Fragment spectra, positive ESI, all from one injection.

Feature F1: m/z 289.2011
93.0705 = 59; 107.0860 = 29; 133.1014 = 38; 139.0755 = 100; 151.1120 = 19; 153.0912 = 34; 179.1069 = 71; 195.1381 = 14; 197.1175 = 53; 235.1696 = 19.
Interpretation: Composition C15H29O5+; not identified further. Confidence 0.94. Elutes at 203 s.
Fragment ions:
  m/z 93.0705 C7H9+
  m/z 107.0860 C8H11+
  m/z 133.1014 C10H13+
  m/z 139.0755 C8H11O2+
  m/z 151.1120 C10H15O+
  m/z 153.0912 C9H13O2+
  m/z 195.1381 C12H19O2+
  m/z 235.1696 C15H23O2+

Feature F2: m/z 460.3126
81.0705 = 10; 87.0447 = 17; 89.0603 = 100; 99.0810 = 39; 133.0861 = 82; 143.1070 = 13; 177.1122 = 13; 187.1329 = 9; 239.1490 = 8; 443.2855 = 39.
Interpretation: Likely formula C20H42O10 ([M+NH4]+, ion C20H46NO10+). Confidence 1.00. Elutes at 204 s.
Fragment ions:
  m/z 81.0705 C6H9+
  m/z 87.0447 C4H7O2+
  m/z 89.0603 C4H9O2+
  m/z 99.0810 C6H11O+
  m/z 133.0861 C6H13O3+
  m/z 143.1070 C8H15O2+
  m/z 177.1122 C8H17O4+
  m/z 187.1329 C10H19O3+
  m/z 239.1490 C10H23O6+
  m/z 443.2855 C20H43O10+

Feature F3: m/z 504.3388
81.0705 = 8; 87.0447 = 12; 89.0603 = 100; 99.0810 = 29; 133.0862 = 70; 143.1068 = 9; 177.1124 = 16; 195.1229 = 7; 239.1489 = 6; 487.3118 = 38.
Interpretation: Likely formula C22H46O11 ([M+NH4]+, ion C22H50NO11+). Confidence 1.00. Elutes at 207 s.
Fragment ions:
  m/z 81.0705 C6H9+
  m/z 87.0447 C4H7O2+
  m/z 89.0603 C4H9O2+
  m/z 99.0810 C6H11O+
  m/z 133.0862 C6H13O3+
  m/z 143.1068 C8H15O2+
  m/z 177.1124 C8H17O4+
  m/z 195.1229 C8H19O5+
  m/z 487.3118 C22H47O11+

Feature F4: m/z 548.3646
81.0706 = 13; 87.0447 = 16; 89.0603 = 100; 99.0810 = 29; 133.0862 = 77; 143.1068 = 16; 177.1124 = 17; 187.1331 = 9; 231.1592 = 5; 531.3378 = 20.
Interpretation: Likely formula C24H50O12 ([M+NH4]+, ion C24H54NO12+). Confidence 0.99. Elutes at 211 s.
Fragment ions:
  m/z 81.0706 C6H9+
  m/z 87.0447 C4H7O2+
  m/z 89.0603 C4H9O2+
  m/z 99.0810 C6H11O+
  m/z 133.0862 C6H13O3+
  m/z 143.1068 C8H15O2+
  m/z 177.1124 C8H17O4+
  m/z 187.1331 C10H19O3+
  m/z 231.1592 C12H23O4+
  m/z 531.3378 C24H51O12+

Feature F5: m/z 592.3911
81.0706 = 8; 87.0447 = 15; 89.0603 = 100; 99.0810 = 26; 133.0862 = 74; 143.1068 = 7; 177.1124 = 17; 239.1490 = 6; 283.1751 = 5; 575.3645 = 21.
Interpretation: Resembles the [M+NH4]+ spectrum of dodecaethylene glycol (OCCOCCOCCOCCOCCOCCOCCOCCOCCOCCOCCOCCO, m/z 564.3590); the precursor differs by +C2H4. So [M+NH4]+ of C26H54O13. The formula is firmer than the structure. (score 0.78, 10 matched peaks). Elutes at 213 s.
Fragment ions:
  m/z 87.0447 C4H7O2+
  m/z 89.0603 C4H9O2+
  m/z 133.0862 C6H13O3+
  m/z 177.1124 C8H17O4+
  m/z 575.3645 C26H55O13+

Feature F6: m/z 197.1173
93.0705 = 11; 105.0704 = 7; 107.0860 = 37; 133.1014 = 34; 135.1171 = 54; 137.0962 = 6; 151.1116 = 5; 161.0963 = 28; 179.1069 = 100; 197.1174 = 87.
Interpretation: Level 2: Loliolide | C11H16O3 | [M+H]+ | CC1(C)CC(O)CC2(C)OC(=O)C=C12. Elutes at 215 s.
Fragment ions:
  m/z 93.0705 C7H9+
  m/z 105.0704 C8H9+
  m/z 107.0860 C8H11+
  m/z 133.1014 C10H13+
  m/z 135.1171 C10H15+
  m/z 137.0962 C9H13O+
  m/z 151.1116 C10H15O+
  m/z 161.0963 C11H13O+
  m/z 179.1069 C11H15O2+
  m/z 197.1174 C11H17O3+ (precursor)

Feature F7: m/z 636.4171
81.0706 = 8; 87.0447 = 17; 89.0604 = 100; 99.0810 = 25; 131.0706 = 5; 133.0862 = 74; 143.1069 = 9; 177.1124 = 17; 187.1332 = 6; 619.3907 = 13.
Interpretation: Likely formula C28H58O14 ([M+NH4]+, ion C28H62NO14+). Confidence 0.99. Elutes at 216 s.
Fragment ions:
  m/z 81.0706 C6H9+
  m/z 87.0447 C4H7O2+
  m/z 89.0604 C4H9O2+
  m/z 99.0810 C6H11O+
  m/z 131.0706 C6H11O3+
  m/z 133.0862 C6H13O3+
  m/z 143.1069 C8H15O2+
  m/z 177.1124 C8H17O4+
  m/z 187.1332 C10H19O3+
  m/z 619.3907 C28H59O14+

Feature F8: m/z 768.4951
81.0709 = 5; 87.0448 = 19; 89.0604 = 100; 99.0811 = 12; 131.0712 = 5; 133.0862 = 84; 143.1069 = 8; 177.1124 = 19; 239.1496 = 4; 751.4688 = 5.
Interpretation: Likely formula C34H70O17 ([M+NH4]+, ion C34H74NO17+). Confidence 0.92. Elutes at 223 s.
Chance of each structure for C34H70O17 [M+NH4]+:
  0.07 CCC(CO)(COCCOCCOCCOCCOCCOCCOCCO)COCCOCCOCCOCCOCCOCCOCCO (in silico)
  0.04 CCC(COCCOCCOCCOCCO)(COCCOCCOCCOCCOCCO)COCCOCCOCCOCCOCCO (in silico)
  0.89 none of these
Fragment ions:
  m/z 81.0709 C6H9+
  m/z 87.0448 C4H7O2+
  m/z 89.0604 C4H9O2+
  m/z 99.0811 C6H11O+
  m/z 131.0712 C6H11O3+
  m/z 133.0862 C6H13O3+
  m/z 143.1069 C8H15O2+
  m/z 177.1124 C8H17O4+
  m/z 239.1496 C10H23O6+

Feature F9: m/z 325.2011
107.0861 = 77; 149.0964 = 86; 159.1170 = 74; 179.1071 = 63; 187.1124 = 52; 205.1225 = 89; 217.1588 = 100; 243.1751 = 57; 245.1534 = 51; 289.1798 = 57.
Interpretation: Composition C18H29O5+; not identified further. Confidence 1.00. Elutes at 223 s.
Fragment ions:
  m/z 107.0861 C8H11+
  m/z 149.0964 C10H13O+
  m/z 159.1170 C12H15+
  m/z 179.1071 C11H15O2+
  m/z 205.1225 C13H17O2+
  m/z 217.1588 C15H21O+
  m/z 243.1751 C17H23O+

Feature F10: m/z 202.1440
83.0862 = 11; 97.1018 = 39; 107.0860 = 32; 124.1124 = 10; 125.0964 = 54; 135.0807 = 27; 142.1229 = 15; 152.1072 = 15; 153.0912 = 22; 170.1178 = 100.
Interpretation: Likely formula C10H19NO3 ([M+H]+, ion C10H20NO3+). Confidence 0.99. Elutes at 226 s.
Chance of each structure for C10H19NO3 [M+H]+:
  0.42 methyl 9-amino-9-oxononanoate, COC(=O)CCCCCCCC(N)=O
  0.03 10-amino-10-oxodecanoic acid, NC(=O)CCCCCCCCC(=O)O
  0.03 8-amino-3,6-dimethyl-8-oxooctanoic acid, CC(CCC(C)CC(=O)O)CC(N)=O
  0.52 none of these
Fragment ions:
  m/z 83.0862 C6H11+
  m/z 97.1018 C7H13+
  m/z 107.0860 C8H11+
  m/z 124.1124 C8H14N+
  m/z 125.0964 C8H13O+
  m/z 135.0807 C9H11O+
  m/z 142.1229 C8H16NO+
  m/z 152.1072 C9H14NO+
  m/z 153.0912 C9H13O2+
  m/z 170.1178 C9H16NO2+

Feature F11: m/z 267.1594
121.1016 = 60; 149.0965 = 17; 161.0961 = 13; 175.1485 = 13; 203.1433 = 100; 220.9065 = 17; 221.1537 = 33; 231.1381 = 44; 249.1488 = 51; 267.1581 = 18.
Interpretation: Composition C15H23O4+; not identified further. Likely class: Prenol lipids. Confidence 1.00. Elutes at 227 s.
Fragment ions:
  m/z 121.1016 C9H13+
  m/z 149.0965 C10H13O+
  m/z 161.0961 C11H13O+
  m/z 175.1485 C13H19+
  m/z 203.1433 C14H19O+
  m/z 221.1537 C14H21O2+
  m/z 231.1381 C15H19O2+
  m/z 249.1488 C15H21O3+
  m/z 267.1581 C15H23O4+ (precursor)

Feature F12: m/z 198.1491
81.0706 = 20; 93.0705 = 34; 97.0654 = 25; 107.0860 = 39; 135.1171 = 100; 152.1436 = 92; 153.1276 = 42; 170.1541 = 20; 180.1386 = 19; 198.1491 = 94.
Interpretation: Composition C11H20NO2+; not identified further. Confidence 1.00. Elutes at 229 s.
Fragment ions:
  m/z 81.0706 C6H9+
  m/z 93.0705 C7H9+
  m/z 97.0654 C6H9O+
  m/z 107.0860 C8H11+
  m/z 135.1171 C10H15+
  m/z 152.1436 C10H18N+
  m/z 153.1276 C10H17O+
  m/z 170.1541 C10H20NO+
  m/z 180.1386 C11H18NO+
  m/z 198.1491 C11H20NO2+ (precursor)

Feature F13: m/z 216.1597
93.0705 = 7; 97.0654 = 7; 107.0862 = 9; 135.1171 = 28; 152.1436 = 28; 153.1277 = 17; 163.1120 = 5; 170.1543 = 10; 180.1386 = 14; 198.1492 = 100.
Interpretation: Likely formula C11H21NO3 ([M+H]+, ion C11H22NO3+). Confidence 1.00. Elutes at 229 s.
Chance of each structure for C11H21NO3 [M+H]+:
  0.19 11-amino-11-oxoundecanoic acid, NC(=O)CCCCCCCCCC(=O)O (in silico)
  0.03 11-amino-2-oxoundecanoic acid, NCCCCCCCCCC(=O)C(=O)O
  0.78 none of these
Fragment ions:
  m/z 93.0705 C7H9+
  m/z 97.0654 C6H9O+
  m/z 107.0862 C8H11+
  m/z 135.1171 C10H15+
  m/z 152.1436 C10H18N+
  m/z 153.1277 C10H17O+
  m/z 163.1120 C11H15O+
  m/z 170.1543 C10H20NO+
  m/z 180.1386 C11H18NO+
  m/z 198.1492 C11H20NO2+

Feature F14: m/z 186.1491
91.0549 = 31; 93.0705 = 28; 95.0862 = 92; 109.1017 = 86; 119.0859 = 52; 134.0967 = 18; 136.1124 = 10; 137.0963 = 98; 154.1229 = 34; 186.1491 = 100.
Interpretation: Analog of gabapentin (NCC1(CC(=O)O)CCCCC1); mass difference +14.0157, +CH2. That gives C10H19NO2 ([M+H]+). Suggests one more CH2 (methylated form or homolog). The formula is firmer than the structure. Elutes at 230 s.
Fragment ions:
  m/z 91.0549 C7H7+
  m/z 93.0705 C7H9+
  m/z 95.0862 C7H11+
  m/z 109.1017 C8H13+
  m/z 119.0859 C9H11+
  m/z 136.1124 C9H14N+
  m/z 137.0963 C9H13O+
  m/z 154.1229 C9H16NO+
  m/z 186.1491 C10H20NO2+ (precursor)

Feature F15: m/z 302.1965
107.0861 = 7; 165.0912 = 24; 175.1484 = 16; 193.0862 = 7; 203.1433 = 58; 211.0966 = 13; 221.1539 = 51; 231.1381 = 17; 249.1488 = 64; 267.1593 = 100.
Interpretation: Composition C15H28NO5+; not identified further. Confidence 1.00. Elutes at 230 s.
Fragment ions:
  m/z 107.0861 C8H11+
  m/z 165.0912 C10H13O2+
  m/z 175.1484 C13H19+
  m/z 203.1433 C14H19O+
  m/z 221.1539 C14H21O2+
  m/z 231.1381 C15H19O2+
  m/z 249.1488 C15H21O3+
  m/z 267.1593 C15H23O4+

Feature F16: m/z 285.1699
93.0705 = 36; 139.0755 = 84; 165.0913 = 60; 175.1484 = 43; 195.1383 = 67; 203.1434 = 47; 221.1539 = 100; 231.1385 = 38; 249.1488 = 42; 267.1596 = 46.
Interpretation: Likely formula C15H24O5 ([M+H]+, ion C15H25O5+). Confidence 0.97. Elutes at 232 s.
Fragment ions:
  m/z 93.0705 C7H9+
  m/z 139.0755 C8H11O2+
  m/z 165.0913 C10H13O2+
  m/z 175.1484 C13H19+
  m/z 195.1383 C12H19O2+
  m/z 203.1434 C14H19O+
  m/z 221.1539 C14H21O2+
  m/z 231.1385 C15H19O2+
  m/z 249.1488 C15H21O3+
  m/z 267.1596 C15H23O4+

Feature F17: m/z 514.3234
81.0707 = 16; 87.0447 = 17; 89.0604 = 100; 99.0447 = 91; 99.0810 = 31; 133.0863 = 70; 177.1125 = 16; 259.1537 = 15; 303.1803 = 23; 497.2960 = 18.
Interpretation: Likely formula C23H44O11 ([M+NH4]+, ion C23H48NO11+). Confidence 0.96. Elutes at 239 s.
Fragment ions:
  m/z 81.0707 C6H9+
  m/z 87.0447 C4H7O2+
  m/z 89.0604 C4H9O2+
  m/z 99.0447 C5H7O2+
  m/z 99.0810 C6H11O+
  m/z 133.0863 C6H13O3+
  m/z 177.1125 C8H17O4+
  m/z 497.2960 C23H45O11+

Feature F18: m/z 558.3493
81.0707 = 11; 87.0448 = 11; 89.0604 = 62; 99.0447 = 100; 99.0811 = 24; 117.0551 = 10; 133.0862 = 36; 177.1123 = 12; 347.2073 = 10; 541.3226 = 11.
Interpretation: Likely formula C25H48O12 ([M+NH4]+, ion C25H52NO12+). Confidence 0.99. Elutes at 240 s.
Fragment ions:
  m/z 81.0707 C6H9+
  m/z 87.0448 C4H7O2+
  m/z 89.0604 C4H9O2+
  m/z 99.0447 C5H7O2+
  m/z 99.0811 C6H11O+
  m/z 117.0551 C5H9O3+
  m/z 133.0862 C6H13O3+
  m/z 177.1123 C8H17O4+
  m/z 541.3226 C25H49O12+

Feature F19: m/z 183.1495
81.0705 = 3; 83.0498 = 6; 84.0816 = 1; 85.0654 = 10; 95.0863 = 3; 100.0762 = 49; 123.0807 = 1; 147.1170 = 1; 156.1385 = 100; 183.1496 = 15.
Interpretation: Composition C10H19N2O+; not identified further. Confidence 1.00. Elutes at 240 s.
Fragment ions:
  m/z 83.0498 C5H7O+
  m/z 85.0654 C5H9O+
  m/z 100.0762 C5H10NO+
  m/z 156.1385 C9H18NO+
  m/z 183.1496 C10H19N2O+ (precursor)

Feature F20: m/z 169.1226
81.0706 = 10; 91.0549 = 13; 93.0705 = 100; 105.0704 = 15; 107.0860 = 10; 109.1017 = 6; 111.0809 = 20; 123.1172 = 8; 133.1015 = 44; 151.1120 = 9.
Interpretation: Likely formula C10H16O2 ([M+H]+, ion C10H17O2+). Confidence 0.85. Elutes at 241 s.
Fragment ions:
  m/z 81.0706 C6H9+
  m/z 91.0549 C7H7+
  m/z 93.0705 C7H9+
  m/z 105.0704 C8H9+
  m/z 107.0860 C8H11+
  m/z 109.1017 C8H13+
  m/z 111.0809 C7H11O+
  m/z 123.1172 C9H15+
  m/z 133.1015 C10H13+
  m/z 151.1120 C10H15O+

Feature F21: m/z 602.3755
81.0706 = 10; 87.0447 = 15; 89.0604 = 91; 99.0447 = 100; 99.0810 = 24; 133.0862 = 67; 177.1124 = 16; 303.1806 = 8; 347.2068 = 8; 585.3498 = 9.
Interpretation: Likely formula C27H52O13 ([M+NH4]+, ion C27H56NO13+). Confidence 1.00. Elutes at 242 s.
Fragment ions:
  m/z 81.0706 C6H9+
  m/z 87.0447 C4H7O2+
  m/z 89.0604 C4H9O2+
  m/z 99.0447 C5H7O2+
  m/z 99.0810 C6H11O+
  m/z 133.0862 C6H13O3+
  m/z 177.1124 C8H17O4+
  m/z 303.1806 C15H27O6+
  m/z 585.3498 C27H53O13+

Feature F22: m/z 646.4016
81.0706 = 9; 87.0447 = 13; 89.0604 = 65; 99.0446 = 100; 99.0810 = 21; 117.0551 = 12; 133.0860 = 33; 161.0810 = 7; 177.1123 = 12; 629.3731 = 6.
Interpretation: Likely formula C29H56O14 ([M+NH4]+, ion C29H60NO14+). Confidence 0.99. Elutes at 243 s.
Chance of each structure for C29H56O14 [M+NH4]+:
  0.21 C#CCOCCOCCOCCOCCOCCOCCOCCOCCOCCOCCOCCOCCOCCO
  0.79 none of these
Fragment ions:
  m/z 81.0706 C6H9+
  m/z 87.0447 C4H7O2+
  m/z 89.0604 C4H9O2+
  m/z 99.0446 C5H7O2+
  m/z 99.0810 C6H11O+
  m/z 117.0551 C5H9O3+
  m/z 133.0860 C6H13O3+
  m/z 161.0810 C7H13O4+
  m/z 177.1123 C8H17O4+

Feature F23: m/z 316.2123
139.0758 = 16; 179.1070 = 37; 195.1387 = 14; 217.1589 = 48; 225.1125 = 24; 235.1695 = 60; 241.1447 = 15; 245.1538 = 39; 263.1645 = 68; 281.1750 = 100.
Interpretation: Likely formula C16H26O5 ([M+NH4]+, ion C16H30NO5+). Confidence 1.00. Elutes at 243 s.
Fragment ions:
  m/z 139.0758 C8H11O2+
  m/z 195.1387 C12H19O2+
  m/z 217.1589 C15H21O+
  m/z 235.1695 C15H23O2+
  m/z 241.1447 C13H21O4+
  m/z 245.1538 C16H21O2+
  m/z 263.1645 C16H23O3+
  m/z 281.1750 C16H25O4+

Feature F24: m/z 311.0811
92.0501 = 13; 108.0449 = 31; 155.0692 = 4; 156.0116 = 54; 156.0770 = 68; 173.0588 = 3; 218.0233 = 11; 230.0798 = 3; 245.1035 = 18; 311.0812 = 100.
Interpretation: [M+H]+, C12H14N4O4S, COc1cc(NS(=O)(=O)c2ccc(N)cc2)nc(OC)n1, Sulfadimethoxine [level 2]. Elutes at 244 s.
Fragment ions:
  m/z 92.0501 C6H6N+ (*c1ccc(N)cc1)
  m/z 108.0449 C6H6NO+
  m/z 156.0116 C6H6NO2S+ (*S(=O)(=O)c1ccc(N)cc1)
  m/z 156.0770 C6H10N3O2+ (*Nc1cc(OC)nc(OC)n1)
  m/z 218.0233 C6H8N3O4S+ (*S(=O)(=O)Nc1cc(OC)nc(OC)n1)
  m/z 245.1035 C12H13N4O2+
  m/z 311.0812 C12H15N4O4S+ (precursor)

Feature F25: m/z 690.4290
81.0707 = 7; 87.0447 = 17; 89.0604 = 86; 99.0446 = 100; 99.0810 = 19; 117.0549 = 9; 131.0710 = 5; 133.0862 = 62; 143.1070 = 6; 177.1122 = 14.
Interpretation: Likely formula C31H60O15 ([M+NH4]+, ion C31H64NO15+). Confidence 0.99. Elutes at 244 s.
Chance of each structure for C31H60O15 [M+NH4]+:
  0.19 C#CCOCCOCCOCCOCCOCCOCCOCCOCCOCCOCCOCCOCCOCCOCCO
  0.06 C=CC(=O)OCCOCCOCCOCCOCCOCCOCCOCCOCCOCCOCCOCCOCCOCC
  0.75 none of these
Fragment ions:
  m/z 81.0707 C6H9+
  m/z 87.0447 C4H7O2+
  m/z 89.0604 C4H9O2+
  m/z 99.0446 C5H7O2+
  m/z 99.0810 C6H11O+
  m/z 117.0549 C5H9O3+
  m/z 131.0710 C6H11O3+
  m/z 133.0862 C6H13O3+
  m/z 143.1070 C8H15O2+
  m/z 177.1122 C8H17O4+

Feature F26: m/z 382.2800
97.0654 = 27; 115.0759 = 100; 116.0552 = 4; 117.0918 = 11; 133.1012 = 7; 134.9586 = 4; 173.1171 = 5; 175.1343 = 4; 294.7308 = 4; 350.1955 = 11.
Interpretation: Likely formula C18H36O7 ([M+NH4]+, ion C18H40NO7+). Confidence 0.96. Elutes at 245 s.
Chance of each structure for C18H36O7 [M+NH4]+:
  0.07 CC(O)COC(C)COC(C)COC(C)COC(C)COCC1CO1 (in silico)
  0.04 CC(O)COC(C)COCC(C)OCC(C)OCC1COC(C)(C)O1
  0.03 CC(=O)COCC(C)OCC(C)OCC(C)OCC(C)OCC(C)O (in silico)
  0.86 none of these
Fragment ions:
  m/z 97.0654 C6H9O+
  m/z 115.0759 C6H11O2+
  m/z 117.0918 C6H13O2+
  m/z 133.1012 C10H13+
  m/z 173.1171 C9H17O3+

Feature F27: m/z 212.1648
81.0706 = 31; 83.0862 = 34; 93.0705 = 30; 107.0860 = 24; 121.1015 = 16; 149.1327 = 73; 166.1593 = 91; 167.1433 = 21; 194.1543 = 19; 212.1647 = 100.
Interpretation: Composition C12H22NO2+; not identified further. Confidence 1.00. Elutes at 245 s.
Fragment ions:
  m/z 81.0706 C6H9+
  m/z 83.0862 C6H11+
  m/z 93.0705 C7H9+
  m/z 107.0860 C8H11+
  m/z 121.1015 C9H13+
  m/z 149.1327 C11H17+
  m/z 166.1593 C11H20N+
  m/z 167.1433 C11H19O+
  m/z 194.1543 C12H20NO+
  m/z 212.1647 C12H22NO2+ (precursor)

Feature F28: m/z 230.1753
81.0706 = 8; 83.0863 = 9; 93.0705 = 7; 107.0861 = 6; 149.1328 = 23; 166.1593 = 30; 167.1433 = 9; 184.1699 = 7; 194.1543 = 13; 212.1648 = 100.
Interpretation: Likely formula C12H23NO3 ([M+H]+, ion C12H24NO3+). Likely class: Fatty Acyls. Confidence 0.98. Elutes at 245 s.
Chance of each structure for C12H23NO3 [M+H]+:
  0.21 12-amino-12-oxododecanoic acid, NC(=O)CCCCCCCCCCC(=O)O (in silico)
  0.79 none of these
Fragment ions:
  m/z 81.0706 C6H9+
  m/z 83.0863 C6H11+
  m/z 93.0705 C7H9+
  m/z 107.0861 C8H11+
  m/z 149.1328 C11H17+
  m/z 166.1593 C11H20N+
  m/z 167.1433 C11H19O+
  m/z 184.1699 C11H22NO+
  m/z 194.1543 C12H20NO+
  m/z 212.1648 C12H22NO2+

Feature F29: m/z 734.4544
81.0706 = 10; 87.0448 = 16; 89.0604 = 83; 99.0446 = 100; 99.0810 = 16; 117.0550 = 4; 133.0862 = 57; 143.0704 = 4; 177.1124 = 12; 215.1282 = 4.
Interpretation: Likely formula C33H64O16 ([M+NH4]+, ion C33H68NO16+). Confidence 0.97. Elutes at 246 s.
Fragment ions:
  m/z 81.0706 C6H9+
  m/z 87.0448 C4H7O2+
  m/z 89.0604 C4H9O2+
  m/z 99.0446 C5H7O2+
  m/z 99.0810 C6H11O+
  m/z 117.0550 C5H9O3+
  m/z 133.0862 C6H13O3+
  m/z 177.1124 C8H17O4+

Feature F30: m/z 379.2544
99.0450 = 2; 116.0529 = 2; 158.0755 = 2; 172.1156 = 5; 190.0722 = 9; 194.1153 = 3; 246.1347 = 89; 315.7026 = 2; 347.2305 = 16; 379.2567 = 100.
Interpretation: Unassigned. Elutes at 249 s.

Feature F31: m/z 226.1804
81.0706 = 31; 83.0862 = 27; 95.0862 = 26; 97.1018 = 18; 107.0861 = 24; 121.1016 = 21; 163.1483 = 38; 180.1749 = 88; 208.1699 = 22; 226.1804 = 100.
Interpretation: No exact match. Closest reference: Brassylic acid, O=C(O)CCCCCCCCCCCC(=O)O ([M+H-H2O]+ 227.1642), shifted by -0.9840 (+HN -O). Ion formula C13H24NO2+. Probably O replaced by NH (such as acid to amide); the site is not known. The scaffold is a hypothesis. Elutes at 259 s.
Fragment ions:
  m/z 81.0706 C6H9+
  m/z 83.0862 C6H11+
  m/z 95.0862 C7H11+
  m/z 97.1018 C7H13+
  m/z 107.0861 C8H11+
  m/z 121.1016 C9H13+
  m/z 163.1483 C12H19+
  m/z 180.1749 C12H22N+
  m/z 208.1699 C13H22NO+
  m/z 226.1804 C13H24NO2+ (precursor)

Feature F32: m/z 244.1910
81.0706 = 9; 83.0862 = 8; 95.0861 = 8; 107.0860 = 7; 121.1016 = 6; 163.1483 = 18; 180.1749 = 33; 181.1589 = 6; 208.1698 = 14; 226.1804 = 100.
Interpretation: Likely formula C13H25NO3 ([M+H]+, ion C13H26NO3+). Likely class: Fatty Acyls. Confidence 0.99. Elutes at 260 s.
Chance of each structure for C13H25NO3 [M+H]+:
  0.21 13-amino-13-oxotridecanoic acid, NC(=O)CCCCCCCCCCCC(=O)O (in silico)
  0.79 none of these
Fragment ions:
  m/z 81.0706 C6H9+
  m/z 83.0862 C6H11+
  m/z 95.0861 C7H11+
  m/z 107.0860 C8H11+
  m/z 121.1016 C9H13+
  m/z 163.1483 C12H19+
  m/z 180.1749 C12H22N+
  m/z 181.1589 C12H21O+
  m/z 208.1698 C13H22NO+
  m/z 226.1804 C13H24NO2+

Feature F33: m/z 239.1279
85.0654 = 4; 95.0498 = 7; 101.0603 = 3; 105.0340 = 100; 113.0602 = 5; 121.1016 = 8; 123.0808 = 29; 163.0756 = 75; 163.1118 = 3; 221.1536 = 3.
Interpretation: Likely formula C13H18O4 ([M+H]+, ion C13H19O4+). Confidence 0.97. Elutes at 266 s.
Fragment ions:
  m/z 85.0654 C5H9O+
  m/z 95.0498 C6H7O+
  m/z 105.0340 C7H5O+
  m/z 113.0602 C6H9O2+
  m/z 121.1016 C9H13+
  m/z 123.0808 C8H11O+
  m/z 163.0756 C10H11O2+

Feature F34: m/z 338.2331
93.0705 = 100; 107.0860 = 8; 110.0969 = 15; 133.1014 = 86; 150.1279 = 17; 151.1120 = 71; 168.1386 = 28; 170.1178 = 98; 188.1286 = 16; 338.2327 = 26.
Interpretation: Composition C19H32NO4+; not identified further. Confidence 0.99. Elutes at 268 s.
Fragment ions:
  m/z 93.0705 C7H9+
  m/z 107.0860 C8H11+
  m/z 110.0969 C7H12N+
  m/z 133.1014 C10H13+
  m/z 150.1279 C10H16N+
  m/z 151.1120 C10H15O+
  m/z 168.1386 C10H18NO+
  m/z 170.1178 C9H16NO2+
  m/z 188.1286 C9H18NO3+
  m/z 338.2327 C19H32NO4+ (precursor)

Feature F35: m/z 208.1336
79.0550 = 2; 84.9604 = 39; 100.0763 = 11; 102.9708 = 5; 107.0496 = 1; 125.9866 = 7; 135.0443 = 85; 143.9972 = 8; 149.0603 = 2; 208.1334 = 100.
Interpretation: Composition C12H18NO2+; not identified further. Confidence 1.00. Elutes at 269 s.
Fragment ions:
  m/z 100.0763 C5H10NO+
  m/z 135.0443 C8H7O2+
  m/z 208.1334 C12H18NO2+ (precursor)

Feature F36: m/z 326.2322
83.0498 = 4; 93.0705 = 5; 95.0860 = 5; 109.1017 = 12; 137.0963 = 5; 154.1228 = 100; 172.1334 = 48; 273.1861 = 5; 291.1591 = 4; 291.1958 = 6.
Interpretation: Likely formula C18H31NO4 ([M+H]+, ion C18H32NO4+). Confidence 0.87. Elutes at 272 s.
Fragment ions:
  m/z 93.0705 C7H9+
  m/z 95.0860 C7H11+
  m/z 109.1017 C8H13+
  m/z 137.0963 C9H13O+
  m/z 154.1228 C9H16NO+
  m/z 172.1334 C9H18NO2+
  m/z 273.1861 C18H25O2+
  m/z 291.1958 C18H27O3+

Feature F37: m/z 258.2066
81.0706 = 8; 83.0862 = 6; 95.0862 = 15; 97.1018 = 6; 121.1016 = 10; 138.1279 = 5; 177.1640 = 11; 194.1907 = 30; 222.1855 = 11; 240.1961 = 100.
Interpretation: Likely formula C14H27NO3 ([M+H]+, ion C14H28NO3+). Likely class: Fatty Acyls. Confidence 1.00. Elutes at 274 s.
Chance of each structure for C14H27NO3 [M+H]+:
  0.12 14-amino-14-oxotetradecanoic acid, NC(=O)CCCCCCCCCCCCC(=O)O (in silico)
  0.06 14-amino-7-oxotetradecanoic acid, NCCCCCCCC(=O)CCCCCC(=O)O
  0.82 none of these
Fragment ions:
  m/z 81.0706 C6H9+
  m/z 83.0862 C6H11+
  m/z 95.0862 C7H11+
  m/z 97.1018 C7H13+
  m/z 121.1016 C9H13+
  m/z 138.1279 C9H16N+
  m/z 177.1640 C13H21+
  m/z 194.1907 C13H24N+
  m/z 222.1855 C14H24NO+
  m/z 240.1961 C14H26NO2+

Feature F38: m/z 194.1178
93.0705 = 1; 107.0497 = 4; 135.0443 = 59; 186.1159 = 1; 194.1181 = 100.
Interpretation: Composition C11H16NO2+; not identified further. Confidence 0.99. Elutes at 275 s.
Fragment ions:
  m/z 107.0497 C7H7O+
  m/z 135.0443 C8H7O2+
  m/z 194.1181 C11H16NO2+ (precursor)

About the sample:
MS platform: Q Exactive
Sample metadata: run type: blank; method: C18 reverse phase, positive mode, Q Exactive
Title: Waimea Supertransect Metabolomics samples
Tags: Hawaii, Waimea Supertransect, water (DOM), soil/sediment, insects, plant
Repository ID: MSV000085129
